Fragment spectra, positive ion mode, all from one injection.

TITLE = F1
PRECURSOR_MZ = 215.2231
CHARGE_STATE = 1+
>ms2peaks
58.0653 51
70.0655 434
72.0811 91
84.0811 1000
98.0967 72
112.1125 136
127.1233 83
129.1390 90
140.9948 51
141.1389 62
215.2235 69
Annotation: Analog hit: N1-acetylspermine | CC(=O)NCCCNCCCCNCCCN | [M+H]+ | delta -30.0106 | -CH2O. Ion C11H27N4+, neutral C11H26N4. Treat the relationship as a lead only. It comes off at 327 s. Collision energy 35.
Fragment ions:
58.0653: C3H8N+
70.0655: C4H8N+
72.0811: C4H10N+
84.0811: C5H10N+
98.0967: C6H12N+
112.1125: C7H14N+
129.1390: C7H17N2+
141.1389: C8H17N2+
215.2235: C11H27N4+ precursor

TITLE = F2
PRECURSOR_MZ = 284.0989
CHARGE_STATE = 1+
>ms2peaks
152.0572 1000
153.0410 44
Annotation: Likely formula C10H13N5O5 ([M+H]+, ion C10H14N5O5+). Confidence 0.98. It comes off at 327 s. Collision energy 35.
Ranked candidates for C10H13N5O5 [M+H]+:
43% Guanosine, Nc1nc2c(ncn2C2OC(CO)C(O)C2O)c(=O)[nH]1
57% none of these
Fragment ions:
152.0572: C5H6N5O+
153.0410: C5H5N4O2+

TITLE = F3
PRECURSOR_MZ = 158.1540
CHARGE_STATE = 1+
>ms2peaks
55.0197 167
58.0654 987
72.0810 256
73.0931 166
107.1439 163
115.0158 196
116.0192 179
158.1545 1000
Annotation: Composition C9H20NO+; not identified further. Confidence 0.94. It comes off at 327 s. Collision energy 35.
Ranked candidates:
20% 2,2,6,6-Tetramethyl-4-piperidinol, CC1(C)CC(O)CC(C)(C)N1 as [M+H]+
6% 1-(1,1-dimethylpiperidin-1-ium-2-yl)ethanol, CC(O)C1CCCC[N+]1(C)C as [M]+
3% 5-methyl-2-(methylamino)heptan-4-one, CCC(C)C(=O)CC(C)NC as [M+H]+
71% none of these
Fragment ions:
58.0654: C3H8N+
72.0810: C4H10N+
158.1545: C9H20NO+ precursor

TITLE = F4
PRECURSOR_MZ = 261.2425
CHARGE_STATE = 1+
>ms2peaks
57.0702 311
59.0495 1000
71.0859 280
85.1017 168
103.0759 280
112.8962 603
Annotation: Likely formula C15H32O3 ([M+H]+, ion C15H33O3+). Confidence 0.97. It comes off at 328 s. Collision energy 35.
Ranked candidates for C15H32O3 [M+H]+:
45% 1-[2-(2-methoxyethoxy)ethoxy]decane, CCCCCCCCCCOCCOCCOC
55% none of these
Fragment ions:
57.0702: C4H9+
59.0495: C3H7O+
71.0859: C5H11+
85.1017: C6H13+
103.0759: C5H11O2+

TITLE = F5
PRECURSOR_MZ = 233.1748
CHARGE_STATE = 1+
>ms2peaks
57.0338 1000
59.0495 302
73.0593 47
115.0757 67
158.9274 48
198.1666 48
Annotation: Composition C12H25O4+; not identified further. Confidence 0.98. It comes off at 328 s. Collision energy 35.
Ranked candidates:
5% C=CCOCC(C)OCC(C)OCC(C)O as [M+H]+
5% Tetrapropylene glycol, CC(O)COC(C)COC(C)COC(C)CO as [M+H-H2O]+
90% none of these
Fragment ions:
57.0338: C3H5O+
59.0495: C3H7O+
115.0757: C6H11O2+

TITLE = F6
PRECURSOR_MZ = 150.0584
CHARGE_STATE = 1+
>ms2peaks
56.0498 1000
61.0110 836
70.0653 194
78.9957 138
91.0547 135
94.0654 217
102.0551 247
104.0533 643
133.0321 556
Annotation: Putatively Methionine (C5H11NO2S, [M+H]+): CSCCC(N)C(=O)O. It comes off at 329 s. Collision energy 35.
Fragment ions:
56.0498: C3H6N+
61.0110: C2H5S+
102.0551: C4H8NO2+
104.0533: C4H10NS+
133.0321: C5H9O2S+

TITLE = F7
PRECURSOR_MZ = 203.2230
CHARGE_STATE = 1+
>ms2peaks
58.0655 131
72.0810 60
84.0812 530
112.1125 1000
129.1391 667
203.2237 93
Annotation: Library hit: Spermine; C10H26N4; [M+H]+; C(CCCNCCCN)NCCCN. Compound class: Organonitrogen compounds. It comes off at 330 s. Collision energy 35.
Fragment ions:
58.0655: C3H8N+
72.0810: C4H10N+
84.0812: C5H10N+
129.1391: C7H17N2+
203.2237: C10H27N4+ precursor

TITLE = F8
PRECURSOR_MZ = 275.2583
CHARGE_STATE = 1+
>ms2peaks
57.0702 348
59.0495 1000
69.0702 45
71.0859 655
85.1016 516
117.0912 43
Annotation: Likely formula C16H34O3 ([M+H]+, ion C16H35O3+). Confidence 0.99. It comes off at 331 s. Collision energy 35.
Ranked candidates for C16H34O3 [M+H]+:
11% 1-(1-decoxypropan-2-yloxy)propan-2-ol, CCCCCCCCCCOCC(C)OCC(C)O
8% CC(C)CCCC(C)CCOCC(C)OCC(C)O (in silico)
81% none of these
Fragment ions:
57.0702: C4H9+
59.0495: C3H7O+
69.0702: C5H9+
71.0859: C5H11+
85.1016: C6H13+
117.0912: C6H13O2+

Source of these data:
Organism: Vibrio cholerae
Instrument: Thermo Fusion Orbitrap
Study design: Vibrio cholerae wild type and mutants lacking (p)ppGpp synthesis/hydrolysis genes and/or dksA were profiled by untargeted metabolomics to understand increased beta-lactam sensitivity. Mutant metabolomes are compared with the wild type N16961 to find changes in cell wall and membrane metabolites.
This injection: method: hilic pos; strain: N16961 background; material: bacterial cells
Dataset: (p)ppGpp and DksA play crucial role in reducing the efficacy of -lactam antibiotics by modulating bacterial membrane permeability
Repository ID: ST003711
